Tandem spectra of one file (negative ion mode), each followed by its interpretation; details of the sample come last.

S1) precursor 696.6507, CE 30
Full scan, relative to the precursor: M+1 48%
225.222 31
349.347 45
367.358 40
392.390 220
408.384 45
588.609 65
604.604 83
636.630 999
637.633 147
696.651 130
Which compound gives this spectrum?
Peaks explained: 636.630 C41H82NO3-, 604.604 C40H78NO2-, 392.390 C26H50NO-. The ion is C43H86NO5-. Likely class: Sphingolipids. Confidence 1.00. tR 1135 s.

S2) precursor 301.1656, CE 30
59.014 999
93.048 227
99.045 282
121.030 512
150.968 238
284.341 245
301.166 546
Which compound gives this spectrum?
Peaks explained: 121.030 C7H5O2-, 99.045 C5H7O2-, 59.014 C2H3O2-. The ion is C15H25O6-. Confidence 0.99. tR 1131 s.

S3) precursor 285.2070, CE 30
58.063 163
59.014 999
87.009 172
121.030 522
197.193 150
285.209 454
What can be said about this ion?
Peaks explained: 121.030 C7H5O2-, 59.014 C2H3O2-. The ion is C16H29O4-. Confidence 0.94. tR 1132 s.

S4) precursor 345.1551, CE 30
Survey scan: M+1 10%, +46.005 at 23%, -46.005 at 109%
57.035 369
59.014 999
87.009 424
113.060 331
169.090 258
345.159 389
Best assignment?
Peaks explained: 113.060 C6H9O2-, 87.009 C3H3O3-, 59.014 C2H3O2-, 57.035 C3H5O-. The ion is C16H25O8-. Confidence 0.97. tR 1140 s.

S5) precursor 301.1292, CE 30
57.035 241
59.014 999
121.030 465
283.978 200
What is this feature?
The ion is C14H21O7-. Confidence 0.96. tR 1132 s.

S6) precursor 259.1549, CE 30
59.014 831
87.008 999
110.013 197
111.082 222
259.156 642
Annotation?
Fragment formulas: 111.082 C7H11O-, 87.008 C3H3O3-, 59.014 C2H3O2-. The ion is C13H23O5-. Confidence 0.99. tR 1132 s.

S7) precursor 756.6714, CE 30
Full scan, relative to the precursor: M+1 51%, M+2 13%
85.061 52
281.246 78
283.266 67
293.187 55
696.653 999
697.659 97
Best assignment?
Likely formula C43H87NO5 ([M+CH3COO]-, ion C45H90NO7-). Likely class: Sphingolipids. Confidence 0.94. tR 1137 s.

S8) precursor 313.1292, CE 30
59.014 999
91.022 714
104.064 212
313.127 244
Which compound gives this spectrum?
The ion is C15H21O7-. Another ion of the same compound would help confirm this. Confidence 0.97. tR 1134 s.

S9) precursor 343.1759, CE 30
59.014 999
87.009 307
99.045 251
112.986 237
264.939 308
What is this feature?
Assigned ions: 99.045 C5H7O2-, 87.009 C3H3O3-, 59.014 C2H3O2-. The ion is C17H27O7-. Confidence 0.92. tR 1138 s.

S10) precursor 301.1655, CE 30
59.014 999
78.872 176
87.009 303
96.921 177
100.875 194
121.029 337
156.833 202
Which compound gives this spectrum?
Main product ions: 121.029 C7H5O2-, 87.009 C3H3O3-, 59.014 C2H3O2-. The ion is C15H25O6-. Confidence 0.99. tR 1137 s.

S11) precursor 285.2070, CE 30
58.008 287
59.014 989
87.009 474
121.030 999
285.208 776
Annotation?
Assigned ions: 121.030 C7H5O2-, 87.009 C3H3O3-, 59.014 C2H3O2-. The ion is C16H29O4-. Confidence 0.91. tR 1138 s.

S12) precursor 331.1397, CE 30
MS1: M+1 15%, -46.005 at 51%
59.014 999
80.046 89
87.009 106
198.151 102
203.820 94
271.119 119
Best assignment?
Peaks explained: 271.119 C13H19O6-, 87.009 C3H3O3-, 59.014 C2H3O2-. The ion is C15H23O8-. Confidence 0.99. tR 1135 s.

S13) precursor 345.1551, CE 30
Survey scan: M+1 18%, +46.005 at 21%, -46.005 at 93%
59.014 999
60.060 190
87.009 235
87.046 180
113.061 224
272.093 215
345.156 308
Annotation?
Peaks explained: 113.061 C6H9O2-, 87.046 C4H7O2-, 87.009 C3H3O3-, 59.014 C2H3O2-. The ion is C16H25O8-. Confidence 0.97. tR 1133 s.

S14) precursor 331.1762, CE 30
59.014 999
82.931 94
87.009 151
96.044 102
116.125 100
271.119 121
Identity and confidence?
Fragments: 271.119 C13H19O6-, 87.009 C3H3O3-, 59.014 C2H3O2-. The ion is C16H27O7-. Confidence 0.98. tR 1140 s.

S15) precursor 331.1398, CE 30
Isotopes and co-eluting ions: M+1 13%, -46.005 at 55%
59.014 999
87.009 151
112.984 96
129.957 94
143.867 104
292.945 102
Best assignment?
Peaks explained: 87.009 C3H3O3-, 59.014 C2H3O2-. The ion is C15H23O8-. Confidence 0.99. tR 1141 s.

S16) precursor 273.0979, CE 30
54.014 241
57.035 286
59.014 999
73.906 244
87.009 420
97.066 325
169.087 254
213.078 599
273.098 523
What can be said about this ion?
Fragment formulas: 169.087 C9H13O3-, 97.066 C6H9O-, 87.009 C3H3O3-, 59.014 C2H3O2-, 57.035 C3H5O-. The ion is C12H17O7-. Confidence 0.99. tR 1135 s.

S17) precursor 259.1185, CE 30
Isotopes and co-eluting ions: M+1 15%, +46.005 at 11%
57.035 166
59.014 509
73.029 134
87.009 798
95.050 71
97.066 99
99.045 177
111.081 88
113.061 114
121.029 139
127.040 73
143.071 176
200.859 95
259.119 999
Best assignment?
Peaks explained: 87.009 C3H3O3-, 59.014 C2H3O2-. The ion is C12H19O6-. Confidence 0.99. tR 1141 s.

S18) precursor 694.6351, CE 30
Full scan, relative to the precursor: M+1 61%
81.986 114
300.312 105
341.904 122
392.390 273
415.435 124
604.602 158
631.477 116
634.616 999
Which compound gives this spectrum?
Main product ions: 634.616 C41H80NO3-, 392.390 C26H50NO-. Lipid Cer 41:1;O2 (C41H81NO3, [M+CH3COO]-); chains and positions are not fixed. Confidence 0.95. tR 1135 s.

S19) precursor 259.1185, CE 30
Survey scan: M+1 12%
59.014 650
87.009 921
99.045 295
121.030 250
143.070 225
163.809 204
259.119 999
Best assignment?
Assigned ions: 87.009 C3H3O3-, 59.014 C2H3O2-. The ion is C12H19O6-. Confidence 1.00. tR 1135 s.

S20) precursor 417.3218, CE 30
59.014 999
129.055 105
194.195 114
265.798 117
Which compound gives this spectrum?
Assigned ions: 129.055 C6H9O3-, 59.014 C2H3O2-. The ion is C23H45O6-. Confidence 0.97. tR 1137 s.

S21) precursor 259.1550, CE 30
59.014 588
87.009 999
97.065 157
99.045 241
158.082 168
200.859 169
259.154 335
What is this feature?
Peaks explained: 87.009 C3H3O3-, 59.014 C2H3O2-. The ion is C13H23O5-. Confidence 1.00. tR 1138 s.

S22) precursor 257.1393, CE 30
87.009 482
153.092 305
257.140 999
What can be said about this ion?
Peaks explained: 153.092 C9H13O2-, 87.009 C3H3O3-. The ion is C13H21O5-. Confidence 0.95. tR 1129 s.

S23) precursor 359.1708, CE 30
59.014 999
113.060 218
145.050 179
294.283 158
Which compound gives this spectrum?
Fragments: 145.050 C6H9O4-, 113.060 C6H9O2-, 59.014 C2H3O2-. The ion is C17H27O8-. Confidence 0.92. tR 1130 s.

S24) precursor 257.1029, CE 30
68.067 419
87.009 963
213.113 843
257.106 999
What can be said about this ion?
The ion is C12H17O6-. Confidence 0.92. tR 1133 s.

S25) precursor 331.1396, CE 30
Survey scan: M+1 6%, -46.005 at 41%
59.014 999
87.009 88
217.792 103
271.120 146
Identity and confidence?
Assigned ions: 87.009 C3H3O3-, 59.014 C2H3O2-. The ion is C15H23O8-. Confidence 0.99. tR 1129 s.

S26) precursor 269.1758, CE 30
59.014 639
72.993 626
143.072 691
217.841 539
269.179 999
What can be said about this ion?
Main product ions: 143.072 C7H11O3-, 72.993 C2HO3-, 59.014 C2H3O2-. The ion is C15H25O4-. Confidence 0.92. tR 1137 s.

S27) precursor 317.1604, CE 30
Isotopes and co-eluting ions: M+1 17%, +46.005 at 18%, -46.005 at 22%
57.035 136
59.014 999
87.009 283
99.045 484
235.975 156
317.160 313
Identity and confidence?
Assigned ions: 99.045 C5H7O2-, 59.014 C2H3O2-. Ion formula probably C15H25O7-. Confidence 0.84. tR 1133 s.

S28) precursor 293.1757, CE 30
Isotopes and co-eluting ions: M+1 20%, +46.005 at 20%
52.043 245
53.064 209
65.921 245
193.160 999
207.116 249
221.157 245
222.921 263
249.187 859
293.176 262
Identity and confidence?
The ion is C17H25O4-. Confidence 0.91. tR 1140 s.
Chance of each structure for C17H26O4 [M-H]-: 0.10 Dendocarbin K, CCOC1OC(=O)C2=C1C1(C)CCCC(C)(C)C1CC2O; 0.04 Dendocarbin I, CCOC1OC(=O)C2=C1C(O)CC1C(C)(C)CCCC21C; 0.86 not listed

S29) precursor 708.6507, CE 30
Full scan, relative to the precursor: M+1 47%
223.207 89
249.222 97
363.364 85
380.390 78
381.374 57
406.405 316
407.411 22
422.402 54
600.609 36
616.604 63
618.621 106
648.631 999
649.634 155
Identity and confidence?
Peaks explained: 648.631 C42H82NO3-, 406.405 C27H52NO-, 249.222 C17H29O-. Likely formula C42H83NO3 ([M+CH3COO]-, ion C44H86NO5-). Likely class: Sphingolipids. Confidence 0.99. tR 1139 s.

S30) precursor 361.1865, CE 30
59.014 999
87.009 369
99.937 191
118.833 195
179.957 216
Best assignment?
Assigned ions: 87.009 C3H3O3-, 59.014 C2H3O2-. The ion is C17H29O8-. Confidence 0.92. tR 1140 s.

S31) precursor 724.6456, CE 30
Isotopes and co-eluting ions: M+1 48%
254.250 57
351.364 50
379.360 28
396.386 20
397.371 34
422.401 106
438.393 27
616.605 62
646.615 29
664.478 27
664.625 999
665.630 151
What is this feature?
Peaks explained: 664.625 C42H82NO4-, 616.605 C41H78NO2-, 422.401 C27H52NO2-. The ion is C44H86NO6-. Likely class: Sphingolipids. Confidence 1.00. tR 1130 s.

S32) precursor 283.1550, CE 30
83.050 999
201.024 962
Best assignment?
The ion is C15H23O5-. Another ion of the same compound would help confirm this. Confidence 0.91. tR 1133 s.

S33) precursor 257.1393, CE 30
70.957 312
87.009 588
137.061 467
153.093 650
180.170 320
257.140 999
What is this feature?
Assigned ions: 153.093 C9H13O2-, 137.061 C8H9O2-, 87.009 C3H3O3-. The ion is C13H21O5-. Confidence 0.93. tR 1135 s.

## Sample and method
Instrument: Thermo Orbitrap ID-X Tribrid
Method: negative mode lipidomics, C18
Run type: pooled QC
Run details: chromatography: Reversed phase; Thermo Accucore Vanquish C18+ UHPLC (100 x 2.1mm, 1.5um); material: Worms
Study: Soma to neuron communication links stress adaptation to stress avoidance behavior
